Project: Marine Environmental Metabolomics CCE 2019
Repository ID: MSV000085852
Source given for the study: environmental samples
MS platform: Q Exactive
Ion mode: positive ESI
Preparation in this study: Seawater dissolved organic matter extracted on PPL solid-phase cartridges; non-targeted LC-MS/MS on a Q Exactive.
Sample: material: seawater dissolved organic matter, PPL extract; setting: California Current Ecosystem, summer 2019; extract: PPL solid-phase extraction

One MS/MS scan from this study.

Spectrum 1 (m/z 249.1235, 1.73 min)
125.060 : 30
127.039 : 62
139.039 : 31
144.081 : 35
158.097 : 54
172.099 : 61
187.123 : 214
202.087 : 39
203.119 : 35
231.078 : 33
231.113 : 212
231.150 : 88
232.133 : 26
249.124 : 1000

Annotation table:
1 (249.1235): Composition C13H17N2O3+; not identified further. Confidence 0.99.
Annotated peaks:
  m/z 249.124 C13H17N2O3+ precursor
  m/z 231.113 C13H15N2O2+ (H2O lost)
  m/z 203.119 C12H15N2O+ (CH2O2 lost)
  m/z 202.087 C12H12NO2+ (CH5NO lost)
  m/z 187.123 C12H15N2+ (CH2O3 lost)
  m/z 172.099 C11H12N2+•
  m/z 158.097 C11H12N+ (C2H5NO3 lost)
  m/z 144.081 C10H10N+ (C3H7NO3 lost)
  m/z 139.039 C7H7O3+ (C6H10N2 lost)
  m/z 127.039 C6H7O3+ (C7H10N2 lost)
  m/z 125.060 C7H9O2+ (C6H8N2O lost)
